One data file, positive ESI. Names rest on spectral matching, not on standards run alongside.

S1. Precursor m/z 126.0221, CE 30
strong (>30%): 108.011 [C2H6NO2S+ loss of H2O] 126.022 [C2H8NO3S+ (precursor)]
medium (5-30%): 83.061 109.040
Interpretation: Composition C2H8NO3S+; not identified further. Possibly formed in the source. RT = 4.0 min

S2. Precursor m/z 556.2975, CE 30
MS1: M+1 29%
strong (>30%): 70.065 [C4H8N+] 213.123 [C10H17N2O3+]
medium (5-30%): 59.061 [C2H7N2+] 72.081 [C4H10N+] 74.060 [C3H8NO+] 116.071 [C5H10NO2+] 209.092 [C10H13N2O3+] 227.103 [C10H15N2O4+] 229.155 [C11H21N2O3+] 326.171 [C15H24N3O5+]
Interpretation: Likely formula C25H41N5O9 ([M+H]+, ion C25H42N5O9+). Likely class: Polypeptides. RT = 4.0 min.
Ranked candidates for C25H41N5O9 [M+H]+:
CC(=O)NC(C(=O)NC(C(=O)NC(C(=O)N1CCCC1C(=O)N1CCCC1C(=O)O)C(C)C)C(C)O)C(C)O (in silico) (0.20)
not listed (0.80)

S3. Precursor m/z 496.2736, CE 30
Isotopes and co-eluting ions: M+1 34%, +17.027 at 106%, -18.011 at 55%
strong (>30%): 126.022 [C2H8NO3S+] 335.237 [C24H31O+] 460.251 [C26H38NO4S+ loss of 2 H2O] 478.263 [C26H40NO5S+ loss of H2O]
medium (5-30%): 197.132 [C15H17+] 208.064 [C7H14NO4S+] 227.143 [C16H19O+] 317.227 [C24H29+] 353.248 [C24H33O2+] 496.273 [C26H42NO6S+ (precursor)]
Interpretation: Composition C26H42NO6S+; not identified further. Likely class: Steroids and steroid derivatives. RT = 4.0 min

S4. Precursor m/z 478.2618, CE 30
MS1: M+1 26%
strong (>30%): 126.022 [C2H8NO3S+] 208.064 [C7H14NO4S+] 335.237 [C24H31O+] 460.252 [C26H38NO4S+ loss of H2O] 478.263 [C26H40NO5S+ (precursor)]
medium (5-30%): 197.133 [C15H17+] 227.144 [C16H19O+] 253.159 [C18H21O+] 317.227 [C24H29+] 353.248 [C24H33O2+]
Interpretation: Composition C26H40NO5S+; not identified further. Likely class: Steroids and steroid derivatives. RT = 4.0 min

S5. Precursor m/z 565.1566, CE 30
strong (>30%): 59.061 295.060 [C17H11O5+] 325.070 [C18H13O6+] 349.071 379.080 409.093 427.103 [C22H19O9+] 481.115 511.125 [C26H23O11+ loss of 3 H2O] 529.134 [C26H25O12+ loss of 2 H2O]
Interpretation: Isoschaftoside, C26H28O14, [M+H]+, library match (level 2). SMILES O=c1cc(-c2ccc(O)cc2)oc2c(C3OC(CO)C(O)C(O)C3O)c(O)c(C3OCC(O)C(O)C3O)c(O)c12. (Flavonoids). RT = 4.0 min

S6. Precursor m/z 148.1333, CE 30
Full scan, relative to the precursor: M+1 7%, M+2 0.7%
strong (>30%): 148.133 [C7H18NO2+ (precursor)]
medium (5-30%): 60.081 [C3H10N+ loss of C4H8O2]
weak (<5%): 89.060 131.853
Interpretation: Composition C7H18NO2+; not identified further. RT = 4.0 min

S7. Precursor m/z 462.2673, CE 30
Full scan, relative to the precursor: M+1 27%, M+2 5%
strong (>30%): 126.022 [C2H8NO3S+] 337.253 [C24H33O+] 462.267 [C26H40NO4S+ (precursor)]
medium (5-30%): 159.117 [C12H15+] 199.148 [C15H19+] 208.064 [C7H14NO4S+] 209.133 [C16H17+] 213.164 [C16H21+] 227.143 [C16H19O+] 319.242 [C24H31+]
Interpretation: Ion formula probably C26H40NO4S+. Possibly formed in the source. RT = 4.0 min

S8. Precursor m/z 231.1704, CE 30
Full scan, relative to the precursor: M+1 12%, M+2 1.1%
strong (>30%): 72.081 [C4H10N+] 86.097 [C5H12N+]
medium (5-30%): 185.165 [C10H21N2O+ loss of CH2O2] 231.171 [C11H23N2O3+ (precursor)]
weak (<5%): 55.055 [C4H7+] 118.086 132.102 [C6H14NO2+ loss of C5H9NO] 158.096
Interpretation: Composition C11H23N2O3+; not identified further. RT = 4.0 min

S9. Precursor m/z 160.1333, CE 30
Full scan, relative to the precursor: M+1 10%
strong (>30%): 101.060 [C5H9O2+ loss of C3H9N] 160.133 [C8H18NO2+ (precursor)]
medium (5-30%): 55.055 [C4H7+] 60.081 [C3H10N+]
weak (<5%): 59.049 83.050 [C5H7O+ loss of C3H11NO]
Interpretation: Composition C8H18NO2+; not identified further. RT = 4.0 min

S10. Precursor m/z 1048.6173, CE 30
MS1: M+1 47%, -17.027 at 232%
strong (>30%): 462.268 480.278 [C26H42NO5S+] 498.289 [C26H44NO6S+]
medium (5-30%): 126.022 [C2H8NO3S+] 208.064 [C7H14NO4S+] 209.133 227.143 [C16H19O+] 319.242 337.253 516.300 [C26H46NO7S+]
Interpretation: Composition C52H94N3O14S2+; not identified further. Another ion of the same compound would help confirm this. RT = 4.0 min

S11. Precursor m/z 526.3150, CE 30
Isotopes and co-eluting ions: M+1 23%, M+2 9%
strong (>30%): 341.305 [C21H41O3+]
medium (5-30%): 57.070 [C4H9+] 71.086 [C5H11+] 85.102 [C6H13+] 88.040 [C3H6NO2+]
weak (<5%): 81.070 95.086 [C7H11+] 106.050 354.301 [C21H40NO3+] 421.271 [C21H42O6P+]
Interpretation: Composition C24H49NO9P+; not identified further. Likely class: Glycerophospholipids. RT = 4.0 min

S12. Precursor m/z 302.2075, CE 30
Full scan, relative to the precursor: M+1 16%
strong (>30%): 86.097 [C5H12N+] 143.118 [C7H15N2O+] 171.113 [C8H15N2O2+]
medium (5-30%): 75.056 [C2H7N2O+] 130.065 [C9H8N+] 132.102 [C6H14NO2+]
weak (<5%): 59.061 [C2H7N2+] 284.104
Interpretation: Likely formula C14H27N3O4 ([M+H]+, ion C14H28N3O4+). RT = 4.0 min.
Ranked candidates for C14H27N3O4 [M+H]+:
Gly-Ile-Ile, CCC(C)C(NC(=O)C(NC(=O)CN)C(C)CC)C(=O)O (0.17)
Gly-Leu-Ile, CCC(C)C(NC(=O)C(CC(C)C)NC(=O)CN)C(=O)O (0.05)
Gly-Ile-Leu, CCC(C)C(NC(=O)CN)C(=O)NC(CC(C)C)C(=O)O (0.04)
not listed (0.74)

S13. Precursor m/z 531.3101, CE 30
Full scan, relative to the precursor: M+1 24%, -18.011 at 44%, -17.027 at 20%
strong (>30%): 335.237 460.252 [C26H38NO4S+ loss of H9NO3] 478.263 [C26H40NO5S+ loss of 2 H2O + NH3]
medium (5-30%): 126.022 [C2H8NO3S+] 208.064 [C7H14NO4S+] 337.255 353.249 380.296 398.306 496.272 [C26H42NO6S+ loss of H2O + NH3]
Interpretation: Likely formula C26H43NO7S ([M+NH4]+, ion C26H47N2O7S+). Likely class: Steroids and steroid derivatives. RT = 4.1 min.
Ranked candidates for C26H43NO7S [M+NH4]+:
7-oxo-taurodeoxycholate, CC(CCC(=O)NCCS(=O)(=O)O)C1CCC2C3C(=O)CC4CC(O)CCC4(C)C3CC(O)C12C (0.44)
not listed (0.56)

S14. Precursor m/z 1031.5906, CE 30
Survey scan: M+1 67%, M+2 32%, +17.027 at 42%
strong (>30%): 462.267 [C26H40NO4S+] 480.278 [C26H42NO5S+]
medium (5-30%): 126.022 [C2H8NO3S+] 208.064 [C7H14NO4S+] 209.133 227.143 [C16H19O+] 319.242 337.253 498.289 [C26H44NO6S+]
weak (<5%): 516.300 [C26H46NO7S+]
Interpretation: Composition C52H91N2O14S2+; not identified further. Likely class: Steroids and steroid derivatives. RT = 4.1 min.
Ranked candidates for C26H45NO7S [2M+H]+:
Taurocholic acid, CC(CCC(=O)NCCS(=O)(=O)O)C1CCC2C3C(O)CC4CC(O)CCC4(C)C3CC(O)C12C (0.30)
not listed (0.70)

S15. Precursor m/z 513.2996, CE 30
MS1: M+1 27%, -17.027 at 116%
strong (>30%): 126.022 [C2H8NO3S+] 335.237 460.252 [C26H38NO4S+ loss of 2 H2O + NH3] 478.263 [C26H40NO5S+ loss of H2O + NH3]
medium (5-30%): 59.061 [C2H7N2+] 86.097 [C5H12N+] 120.081 [C8H10N+] 208.064 [C7H14NO4S+] 209.925 496.274 [C26H42NO6S+ loss of NH3]
Interpretation: Likely formula C26H41NO6S ([M+NH4]+, ion C26H45N2O6S+). Likely class: Steroids and steroid derivatives. RT = 4.1 min

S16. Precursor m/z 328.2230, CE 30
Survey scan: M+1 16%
strong (>30%): 70.065 [C4H8N+] 215.139 [C10H19N2O3+] 229.155 [C11H21N2O3+ loss of C5H9NO] 328.223 [C16H30N3O4+ (precursor)]
medium (5-30%): 72.081 [C4H10N+] 86.097 [C5H12N+] 169.134 [C9H17N2O+] 183.149 [C10H19N2O+] 197.129 [C10H17N2O2+] 211.144 [C11H19N2O2+]
Interpretation: Composition C16H30N3O4+; not identified further. RT = 4.1 min

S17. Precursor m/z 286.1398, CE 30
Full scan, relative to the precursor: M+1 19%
strong (>30%): 86.097 [C5H12N+] 127.050 [C5H7N2O2+] 240.134 [C11H18N3O3+ loss of CH2O2]
medium (5-30%): 59.061 [C2H7N2+] 99.056 [C4H7N2O+] 112.051 [C4H6N3O+] 211.108 [C10H15N2O3+ loss of C2H5NO2] 286.140 [C12H20N3O5+ (precursor)]
weak (<5%): 56.050 [C3H6N+] 155.045 [C6H7N2O3+]
Interpretation: Ion formula probably C12H20N3O5+. RT = 4.1 min

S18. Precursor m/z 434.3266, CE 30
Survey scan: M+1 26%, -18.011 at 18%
strong (>30%): 337.253 [C24H33O+ loss of C2H11NO3] 380.295 [C26H38NO+ loss of 3 H2O]
medium (5-30%): 199.148 [C15H19+] 209.132 [C16H17+] 213.164 [C16H21+] 227.144 [C16H19O+] 319.242 [C24H31+] 335.237 [C24H31O+ loss of C2H13NO3] 355.264 [C24H35O2+ loss of C2H9NO2] 398.305 [C26H40NO2+ loss of 2 H2O]
Interpretation: Composition C26H44NO4+; not identified further. Likely class: Steroids and steroid derivatives. RT = 4.1 min

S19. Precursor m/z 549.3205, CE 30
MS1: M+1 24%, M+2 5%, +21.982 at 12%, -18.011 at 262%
strong (>30%): 126.022 [C2H8NO3S+] 255.065 460.251 [C26H38NO4S+ loss of H11NO4] 478.262 [C26H40NO5S+ loss of H9NO3] 496.274 [C26H42NO6S+ loss of 2 H2O + NH3]
medium (5-30%): 59.061 [C2H7N2+] 208.172 335.237 353.247 371.259 [C24H35O3+]
Interpretation: Likely formula C26H45NO8S ([M+NH4]+, ion C26H49N2O8S+). Likely class: Steroids and steroid derivatives. RT = 4.1 min.
Ranked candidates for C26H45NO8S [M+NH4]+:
CC(CCC(=O)NCCS(=O)(=O)O)C1CCC2(O)C3C(O)CC4CC(O)CC(O)C4(C)C3CCC12C (0.09)
CC(CCC(=O)NCCS(=O)(=O)O)C1CCC2C3C(O)CC4C(O)C(O)CCC4(C)C3CC(O)C12C (0.05)
CC(CCC(=O)NCCS(=O)(=O)O)C1CCC2C3C(O)C(O)C4CC(O)C(O)CC4(C)C3CCC12C (in silico) (0.04)
not listed (0.82)

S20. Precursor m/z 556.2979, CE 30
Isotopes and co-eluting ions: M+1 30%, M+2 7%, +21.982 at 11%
strong (>30%): 70.065 [C4H8N+] 213.124 [C10H17N2O3+]
medium (5-30%): 59.061 [C2H7N2+] 72.081 [C4H10N+] 74.060 [C3H8NO+] 116.071 [C5H10NO2+] 209.093 [C10H13N2O3+] 227.103 [C10H15N2O4+] 326.171 [C15H24N3O5+] 344.180
Interpretation: Likely formula C25H41N5O9 ([M+H]+, ion C25H42N5O9+). Likely class: Polypeptides. RT = 4.1 min.
Ranked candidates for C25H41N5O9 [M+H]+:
CC(=O)NC(C(=O)NC(C(=O)NC(C(=O)N1CCCC1C(=O)N1CCCC1C(=O)O)C(C)C)C(C)O)C(C)O (in silico) (0.20)
not listed (0.80)

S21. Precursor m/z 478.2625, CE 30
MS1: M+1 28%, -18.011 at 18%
strong (>30%): 126.022 [C2H8NO3S+] 335.237 [C24H31O+] 460.252 [C26H38NO4S+ loss of H2O] 478.263 [C26H40NO5S+ (precursor)]
medium (5-30%): 197.133 [C15H17+] 208.064 [C7H14NO4S+] 211.149 [C16H19+] 227.143 [C16H19O+] 317.227 [C24H29+] 353.248 [C24H33O2+]
Interpretation: Composition C26H40NO5S+; not identified further. Possibly an in-source product of S15. RT = 4.1 min

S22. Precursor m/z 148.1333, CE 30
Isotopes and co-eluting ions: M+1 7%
strong (>30%): 148.133 [C7H18NO2+ (precursor)]
medium (5-30%): 60.081 [C3H10N+ loss of C4H8O2]
weak (<5%): 58.911 58.995 85.011 89.060 110.946
Interpretation: Composition C7H18NO2+; not identified further. Likely class: Organonitrogen compounds. RT = 4.1 min.
Ranked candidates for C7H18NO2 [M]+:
2-(2-hydroxyethoxy)ethyl-trimethylazanium, C[N+](C)(C)CCOCCO (0.14)
CC(O)C(O)C[N+](C)(C)C (in silico) (0.08)
2,4-dihydroxybutyl(trimethyl)azanium, C[N+](C)(C)CC(O)CCO (0.05)
not listed (0.73)

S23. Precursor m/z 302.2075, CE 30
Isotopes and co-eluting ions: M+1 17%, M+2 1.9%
strong (>30%): 86.097 [C5H12N+] 143.118 [C7H15N2O+] 171.113 [C8H15N2O2+]
medium (5-30%): 75.055 [C2H7N2O+] 132.102 [C6H14NO2+]
weak (<5%): 59.061 69.070
Interpretation: Likely formula C14H27N3O4 ([M+H]+, ion C14H28N3O4+). RT = 4.1 min.
Ranked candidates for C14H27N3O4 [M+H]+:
Gly-Ile-Ile, CCC(C)C(NC(=O)C(NC(=O)CN)C(C)CC)C(=O)O (0.17)
Gly-Leu-Ile, CCC(C)C(NC(=O)C(CC(C)C)NC(=O)CN)C(=O)O (0.05)
Gly-Ile-Leu, CCC(C)C(NC(=O)CN)C(=O)NC(CC(C)C)C(=O)O (0.04)
not listed (0.74)

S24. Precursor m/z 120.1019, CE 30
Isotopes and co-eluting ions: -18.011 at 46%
strong (>30%): 102.092 [C5H12NO+ loss of H2O] 120.102 [C5H14NO2+ (precursor)]
weak (<5%): 58.065 [C3H8N+ loss of C2H6O2] 59.073 60.081 93.044 103.054
Interpretation: Composition C5H14NO2+; not identified further. Likely class: Organonitrogen compounds. RT = 4.2 min.
Ranked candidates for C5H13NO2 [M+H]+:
1-hydroxy-2-(trimethylazaniumyl)ethanolate, C[N+](C)(C)CC([O-])O (0.47)
not listed (0.53)

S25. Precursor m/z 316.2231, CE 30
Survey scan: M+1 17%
strong (>30%): 86.097 [C5H12N+] 199.181 [C11H23N2O+]
medium (5-30%): 72.081 [C4H10N+] 132.102 [C6H14NO2+] 157.134 [C8H17N2O+] 171.149 [C9H19N2O+] 185.129 [C9H17N2O2+] 199.147 203.139 [C9H19N2O3+] 227.176 [C12H23N2O2+ loss of C3H7NO2]
Interpretation: Likely formula C15H29N3O4 ([M+H]+, ion C15H30N3O4+). RT = 4.2 min

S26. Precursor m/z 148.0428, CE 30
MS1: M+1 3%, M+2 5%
strong (>30%): 58.995 [C2H3S+ loss of C3H7NO2] 60.081 [C3H10N+ loss of C2O2S] 76.022 [C2H6NS+ loss of C3H4O2] 85.011 [C4H5S+ loss of CH5NO2] 86.990 [C3H3OS+ loss of C2H7NO] 102.037 [C4H8NS+ loss of CH2O2] 105.000 [C3H5O2S+ loss of C2H5N] 131.016 [C5H7O2S+ loss of NH3]
medium (5-30%): 55.018 [C3H3O+ loss of C2H7NOS] 148.043 [C5H10NO2S+ (precursor)]
Interpretation: Composition C5H10NO2S+; not identified further. RT = 4.2 min

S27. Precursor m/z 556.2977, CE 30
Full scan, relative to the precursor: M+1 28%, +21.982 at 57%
strong (>30%): 70.065 [C4H8N+] 213.123 [C10H17N2O3+]
medium (5-30%): 72.081 [C4H10N+] 74.060 [C3H8NO+] 116.071 [C5H10NO2+] 209.092 [C10H13N2O3+] 227.103 [C10H15N2O4+] 326.171 [C15H24N3O5+] 344.180
weak (<5%): 112.051 [C4H6N3O+]
Interpretation: Likely formula C25H41N5O9 ([M+H]+, ion C25H42N5O9+). RT = 4.2 min.
Ranked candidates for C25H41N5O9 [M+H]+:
CC(=O)NC(C(=O)NC(C(=O)NC(C(=O)N1CCCC1C(=O)N1CCCC1C(=O)O)C(C)C)C(C)O)C(C)O (in silico) (0.20)
not listed (0.80)

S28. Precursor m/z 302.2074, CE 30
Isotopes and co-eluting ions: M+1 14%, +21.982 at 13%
strong (>30%): 86.097 [C5H12N+] 143.118 [C7H15N2O+] 171.113 [C8H15N2O2+]
medium (5-30%): 75.055 [C2H7N2O+] 102.092 [C5H12NO+] 132.102 [C6H14NO2+]
weak (<5%): 69.070 123.116
Interpretation: Likely formula C14H27N3O4 ([M+H]+, ion C14H28N3O4+). RT = 4.2 min.
Ranked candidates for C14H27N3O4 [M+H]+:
Gly-Ile-Ile, CCC(C)C(NC(=O)C(NC(=O)CN)C(C)CC)C(=O)O (0.17)
Gly-Leu-Ile, CCC(C)C(NC(=O)C(CC(C)C)NC(=O)CN)C(=O)O (0.05)
Gly-Ile-Leu, CCC(C)C(NC(=O)CN)C(=O)NC(CC(C)C)C(=O)O (0.04)
not listed (0.74)

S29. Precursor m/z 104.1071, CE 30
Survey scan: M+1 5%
strong (>30%): 60.081 [C3H10N+ loss of C2H4O] 104.107 [C5H14NO+ (precursor)]
weak (<5%): 58.065 [C3H8N+ loss of C2H6O] 59.073
Interpretation: Composition C5H14NO+; not identified further. Likely class: Organonitrogen compounds. Possibly formed in the source. RT = 4.2 min

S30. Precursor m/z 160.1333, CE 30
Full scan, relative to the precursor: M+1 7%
strong (>30%): 160.133 [C8H18NO2+ (precursor)]
medium (5-30%): 58.065 [C3H8N+] 60.081 [C3H10N+]
weak (<5%): 55.054 59.049 [C3H7O+] 59.073 100.076 101.060 118.086 [C5H12NO2+ loss of C3H6]
Interpretation: Composition C8H18NO2+; not identified further. RT = 4.3 min

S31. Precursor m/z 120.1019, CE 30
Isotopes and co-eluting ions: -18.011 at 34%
strong (>30%): 102.091 [C5H12NO+ loss of H2O] 120.102 [C5H14NO2+ (precursor)]
weak (<5%): 58.066 59.073 103.054
Interpretation: Composition C5H14NO2+; not identified further. Likely class: Organonitrogen compounds. RT = 4.3 min.
Ranked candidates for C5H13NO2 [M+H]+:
1-hydroxy-2-(trimethylazaniumyl)ethanolate, C[N+](C)(C)CC([O-])O (0.47)
not listed (0.53)

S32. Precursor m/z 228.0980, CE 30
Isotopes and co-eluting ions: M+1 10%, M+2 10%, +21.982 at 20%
strong (>30%): 112.050 [C4H6N3O+]
weak (<5%): 228.098 [C9H14N3O4+ (precursor)]
Interpretation: Likely formula C9H13N3O4 ([M+H]+, ion C9H14N3O4+). RT = 4.3 min.
Ranked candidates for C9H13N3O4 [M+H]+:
Deoxycytidine, N=c1ccn(C2CC(O)C(CO)O2)c(O)n1 (0.45)
O=c1nccc(NC2CC(O)C(CO)O2)[nH]1 (0.05)
not listed (0.50)

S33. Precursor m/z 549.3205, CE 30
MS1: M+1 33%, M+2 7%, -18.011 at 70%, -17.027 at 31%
strong (>30%): 478.262 [C26H40NO5S+ loss of H9NO3]
medium (5-30%): 126.022 [C2H8NO3S+] 253.195 [C19H25+] 307.243 [C23H31+] 335.236 444.258 460.250 462.268 496.273 [C26H42NO6S+ loss of 2 H2O + NH3] 514.282 [C26H44NO7S+ loss of H2O + NH3]
Interpretation: Likely formula C26H45NO8S ([M+NH4]+, ion C26H49N2O8S+). Likely class: Steroids and steroid derivatives. RT = 4.3 min.
Ranked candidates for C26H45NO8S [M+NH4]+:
CC(CC(O)C(=O)NCCS(=O)(=O)O)C1CCC2C3C(O)CC4CC(O)CCC4(C)C3CC(O)C12C (0.27)
CC(CC(O)C(=O)NCCS(=O)(=O)O)C1CC(O)C2C3C(O)CC4CC(O)CCC4(C)C3CCC12C (0.06)
not listed (0.67)

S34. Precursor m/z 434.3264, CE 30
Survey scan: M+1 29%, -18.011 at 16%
strong (>30%): 337.253 [C24H33O+ loss of C2H11NO3] 380.295 [C26H38NO+ loss of 3 H2O] 398.306 [C26H40NO2+ loss of 2 H2O]
medium (5-30%): 86.097 [C5H12N+] 199.148 [C15H19+] 209.132 [C16H17+] 213.163 319.243 [C24H31+] 335.236 [C24H31O+ loss of C2H13NO3] 355.262
Interpretation: Composition C26H44NO4+; not identified further. Likely class: Steroids and steroid derivatives. RT = 4.3 min

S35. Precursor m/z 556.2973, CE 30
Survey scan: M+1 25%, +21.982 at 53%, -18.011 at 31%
strong (>30%): 70.065 [C4H8N+] 213.123 [C10H17N2O3+]
medium (5-30%): 72.081 [C4H10N+] 74.060 [C3H8NO+] 112.051 [C4H6N3O+] 116.071 [C5H10NO2+] 209.092 [C10H13N2O3+] 227.103 [C10H15N2O4+] 326.171 [C15H24N3O5+]
weak (<5%): 344.184
Interpretation: Likely formula C25H41N5O9 ([M+H]+, ion C25H42N5O9+). RT = 4.3 min.
Ranked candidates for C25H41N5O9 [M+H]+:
CC(=O)NC(C(=O)NC(C(=O)NC(C(=O)N1CCCC1C(=O)N1CCCC1C(=O)O)C(C)C)C(C)O)C(C)O (in silico) (0.20)
not listed (0.80)

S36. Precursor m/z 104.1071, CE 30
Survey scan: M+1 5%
strong (>30%): 60.081 [C3H10N+ loss of C2H4O] 104.107 [C5H14NO+ (precursor)]
weak (<5%): 58.065 [C3H8N+ loss of C2H6O] 59.073
Interpretation: Composition C5H14NO+; not identified further. Likely class: Organonitrogen compounds. Possibly formed in the source. RT = 4.3 min

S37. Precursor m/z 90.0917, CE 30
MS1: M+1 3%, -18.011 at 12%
strong (>30%): 72.081 [C4H10N+ loss of H2O] 90.092 [C4H12NO+ (precursor)]
medium (5-30%): 70.065
Interpretation: Composition C4H12NO+; not identified further. Likely class: Organonitrogen compounds. Possibly formed in the source. RT = 4.3 min

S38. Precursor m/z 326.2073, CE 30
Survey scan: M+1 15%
strong (>30%): 70.065 [C4H8N+] 183.149 [C10H19N2O+] 211.144 [C11H19N2O2+] 229.155 [C11H21N2O3+ loss of C5H7NO] 326.208 [C16H28N3O4+ (precursor)]
medium (5-30%): 86.097 [C5H12N+] 116.070 [C5H10NO2+]
weak (<5%): 59.061 98.060 126.055
Interpretation: Likely formula C16H27N3O4 ([M+H]+, ion C16H28N3O4+). RT = 4.3 min.
Ranked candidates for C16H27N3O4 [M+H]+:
Pro-Ile-Pro, CCC(C)C(NC(=O)C1CCCN1)C(=O)N1CCCC1C(=O)O (0.15)
Ile-Pro-Pro, CCC(C)C(N)C(=O)N1CCCC1C(=O)N1CCCC1C(=O)O (0.08)
Pro-Leu-Pro, CC(C)CC(NC(=O)C1CCCN1)C(=O)N1CCCC1C(=O)O (0.07)
not listed (0.70)

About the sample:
Acquired on: Thermo Q Exactive HF hybrid Orbitrap
Run type: pooled QC
This injection: chromatography: HILIC; XBridge BEH Amide (100 x 2.1mm,2.5um); material: Feces
Dataset: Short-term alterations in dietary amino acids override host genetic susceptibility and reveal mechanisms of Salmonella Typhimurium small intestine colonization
